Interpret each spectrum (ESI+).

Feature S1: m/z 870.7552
strong (>30%): 853.7266 [C55H97O6+ (loss of NH3)]
medium (5-30%): 573.4913 [C37H65O4+] 575.5003 597.4883 [C39H65O4+] 783.5593
weak (<5%): 184.0723 571.4636 614.4880 835.7290
Interpretation: C55H100NO6+; most likely C55H96O6 as [M+NH4]+. No structure assigned. Class: Glycerolipids. Confidence 0.96. Retention 9.0 min.

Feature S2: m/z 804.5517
strong (>30%): 804.5534 [C46H79NO8P+ (precursor)]
medium (5-30%): 184.0736 [C5H15NO4P+]
weak (<5%): 413.2685 414.2698
Interpretation: Lipid PC 38:7 (C46H78NO8P, [M+H]+); chains and positions are not fixed. Confidence 0.99. Retention 5.5 min.

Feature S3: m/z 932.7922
strong (>30%): 932.7880 [C57H106NO8+ (precursor)]
medium (5-30%): 603.5387 [C39H71O4+] 613.4800 615.4973 [C39H67O5+] 617.5060 [C38H67NO5+•] 773.6280 [C48H85O7+] 879.7444 [C57H99O6+ (loss of 2 H2O + NH3)] 897.7535 [C57H101O7+ (loss of H2O + NH3)]
weak (<5%): 491.3708 493.3944 577.5186 [C37H69O4+] 578.5206 641.5045 915.7097
Interpretation: The ion is C57H106NO8+. Confidence 1.00. Retention 8.8 min.

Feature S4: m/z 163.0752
strong (>30%): 77.0413 105.0344 [C7H5O+ (loss of C3H6O)] 163.0766 [C10H11O2+ (precursor)]
weak (<5%): 51.0279 121.0637 145.0697
Interpretation: The ion is C10H11O2+. May be an in-source fragment. Confidence 0.94. Retention 0.5 min.

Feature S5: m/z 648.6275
strong (>30%): 262.2524 [C18H32N+] 630.6167 [C42H80NO2+ (loss of H2O)] 648.6243 [C42H82NO3+ (precursor)]
medium (5-30%): 280.2641 [C18H34NO+] 612.6029
weak (<5%): 250.2532 264.2693 600.6046
Interpretation: C42H82NO3+; most likely C42H81NO3 as [M+H]+. No structure assigned. Class: Sphingolipids. Confidence 0.99. Retention 8.6 min.

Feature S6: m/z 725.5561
strong (>30%): 184.0731 [C5H15NO4P+] 725.5569 [C41H78N2O6P+ (precursor)]
weak (<5%): 335.1221 707.5438 707.5649 723.2415
Interpretation: Lipid SM 36:4;O2 (C41H77N2O6P, [M+H]+); chains and positions are not fixed. Confidence 0.92. Retention 5.1 min.

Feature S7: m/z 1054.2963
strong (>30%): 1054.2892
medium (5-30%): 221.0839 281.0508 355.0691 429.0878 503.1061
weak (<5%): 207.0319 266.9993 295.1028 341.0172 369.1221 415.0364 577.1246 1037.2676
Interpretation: No confident match or formula. Retention 9.8 min.

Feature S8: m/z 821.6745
strong (>30%): 184.0731 [C5H15NO4P+] 734.5679 [C40H81NO8P+ (loss of C5H13N)] 763.5946 [C41H84N2O8P+ (loss of C4H10)]
medium (5-30%): 185.0767 186.0786 632.5729 [C37H79NO4P+] 638.5271 762.5065 762.5999 [C42H85NO8P+ (loss of C3H9N)] 783.5522 810.5981
weak (<5%): 782.5696
Interpretation: The ion is C45H94N2O8P+. Confidence 0.97. Retention 6.5 min.

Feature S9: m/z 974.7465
strong (>30%): 632.6320 [C42H82NO2+] 956.7413 [C54H102NO12+ (loss of H2O)] 974.7390
medium (5-30%): 264.2700 [C18H34N+] 650.6548 914.6689 [C51H94O13+•] 914.7143
weak (<5%): 614.6247 [C42H80NO+] 650.6246 794.6702 812.6859 838.6777 [C49H92NO9+]
Interpretation: Level 4: C54H103NO13 | [M+H]+. Retention 8.1 min.

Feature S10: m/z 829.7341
strong (>30%): 551.5082 573.4859 [C37H65O4+] 811.7197 [C53H95O5+ (loss of H2O)]
medium (5-30%): 184.0740 [C9H12O4+•] 261.2218 [C18H29O+] 313.2728 [C19H37O3+] 428.2985 499.4476 517.4627 [C34H61O3+] 680.6068 687.5722 746.5464 769.5358 812.6418
Interpretation: C53H97O6+; most likely C53H96O6 as [M+H]+. No structure assigned. Class: Glycerolipids. Confidence 0.95. Retention 9.3 min.

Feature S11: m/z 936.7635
strong (>30%): 575.5015 901.7225
medium (5-30%): 309.2206 599.4996 [C37H68NaO4+] 601.5172 621.4853 [C39H66NaO4+] 645.4872 919.7299
weak (<5%): 573.4841 [C35H66NaO4+] 615.4941 617.5041 619.4753 623.5014 918.7582
Interpretation: The ion is C57H103NNaO7+. Another ion of the same compound would help confirm this. Confidence 0.92. Retention 9.1 min.

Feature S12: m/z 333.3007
strong (>30%): 151.0971 [C6H15O4+] 333.2963
medium (5-30%): 59.0624 89.0601 133.0925 150.0673 158.1244 217.1311 249.1461
Interpretation: C19H41O4+; most likely C19H40O4 as [M+H]+. No structure assigned. Confidence 0.92. Retention 2.2 min.
Structure candidates for C19H40O4 [M+H]+, most likely first: 2-[2-(2-tridecoxyethoxy)ethoxy]ethanol, CCCCCCCCCCCCCOCCOCCOCCO 46%; 2-[2-[2-(11-methyldodecoxy)ethoxy]ethoxy]ethanol, CC(C)CCCCCCCCCCOCCOCCOCCO 4%; none of these 50%

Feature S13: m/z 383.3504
strong (>30%): 109.1017 [C8H13+] 323.2188 365.3403 [C24H45O2+ (loss of H2O)]
medium (5-30%): 67.0564 81.0718 88.1156 127.1123 [C8H15O+] 239.2425 296.1899 325.2851
weak (<5%): 57.0736 71.0886 95.0951 102.1255
Interpretation: The ion is C24H47O3+. Confidence 1.00. Retention 3.6 min.

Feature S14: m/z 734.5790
strong (>30%): 554.5137 [C34H68NO4+] 572.5235 [C34H70NO5+]
medium (5-30%): 184.0740 282.2788 [C18H36NO+] 536.5009 635.3624
weak (<5%): 300.2896 518.4879 593.4648 609.2562
Interpretation: C40H80NO10+; most likely C40H79NO10 as [M+H]+. No structure assigned. Confidence 0.99. Retention 5.6 min.

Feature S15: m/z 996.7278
strong (>30%): 936.6471 996.7310 [C54H103NNaO13+ (precursor)]
medium (5-30%): 304.0215 833.5486 914.6673 979.7324 [C54H102NNaO12+•]
weak (<5%): 606.5089 655.4861 671.4709 671.5073 834.6543 837.6683 [C46H93O12+] 838.6715 [C47H93NNaO9+] 943.7332
Interpretation: Lipid Hex2Cer 42:1;O2 (C54H103NO13, [M+Na]+); chains and positions are not fixed. Another ion of the same compound would help confirm this. Confidence 0.92. Retention 8.1 min.

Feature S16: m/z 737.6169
strong (>30%): 88.1128 [C5H14N+] 579.5325 [C37H71O4+] 632.6330 650.6512 702.5798 [C47H76NO3+ (loss of H2O + NH3)]
medium (5-30%): 59.0635 178.9978 296.2926 431.2885 [C25H39N2O4+] 432.2819 620.6416 638.6510 677.5059 684.5598
Interpretation: The ion is C47H81N2O4+. Another ion of the same compound would help confirm this. Confidence 0.91. Retention 8.8 min.

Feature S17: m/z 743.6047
strong (>30%): 584.5774 [C40H74NO+] 602.5817
medium (5-30%): 184.0713 262.2436 470.3445 580.5469 [C40H70NO+] 584.5544 602.5195 682.5498 690.4937 700.5143 708.5550 708.5989 725.5935 [C42H82N2O5P+ (loss of H2O)]
Interpretation: The ion is C42H84N2O6P+. Class: Organic phosphoric acids and derivatives. Confidence 0.99. Retention 7.3 min.

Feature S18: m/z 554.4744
strong (>30%): 519.4404 [C33H59O4+ (loss of H2O + NH3)]
medium (5-30%): 257.2102 [C15H29O3+] 337.2743 [C21H37O3+]
weak (<5%): 283.2224 339.2893 537.4553
Interpretation: C33H64NO5+; most likely C33H60O5 as [M+NH4]+. No structure assigned. Class: Glycerolipids. Confidence 0.99. Retention 6.4 min.

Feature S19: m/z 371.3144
strong (>30%): 101.0605 [C5H9O2+] 111.0448 [C6H7O2+] 129.0538 [C6H9O3+] 259.1902 [C14H27O4+] 371.3169 [C22H43O4+ (precursor)]
medium (5-30%): 57.0722 59.0610 71.0918 83.0487 [C5H7O+] 147.0603 147.0654 [C6H11O4+] 168.9834 241.1755 242.1251
Interpretation: C22H43O4+; most likely C22H42O4 as [M+H]+. No structure assigned. Class: Fatty Acyls. Confidence 0.93. Retention 2.3 min.
Structure candidates for C22H42O4 [M+H]+, most likely first: Di(2-ethylhexyl) adipate, CCCCC(CC)COC(=O)CCCCC(=O)OCC(CC)CCCC 30%; Dioctyl adipate, CCCCCCCCOC(=O)CCCCC(=O)OCCCCCCCC 5%; none of these 65%

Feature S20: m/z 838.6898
strong (>30%): 838.6878 [C53H92NO6+ (precursor)]
medium (5-30%): 493.4236 [C31H57O4+] 565.4821 [C35H65O5+] 599.5006 [C39H67O4+] 821.6650 [C53H89O6+ (loss of NH3)]
weak (<5%): 517.4238 [C33H57O4+] 519.4371 541.4198 551.5062 [C35H67O4+] 573.4832 623.5009 [C41H67O4+] 761.5026 773.5408 791.5538
Interpretation: C53H92NO6+; most likely C53H88O6 as [M+NH4]+. No structure assigned. Confidence 0.97. Retention 9.4 min.

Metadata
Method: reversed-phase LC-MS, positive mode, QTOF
Run type: pooled QC
Dataset: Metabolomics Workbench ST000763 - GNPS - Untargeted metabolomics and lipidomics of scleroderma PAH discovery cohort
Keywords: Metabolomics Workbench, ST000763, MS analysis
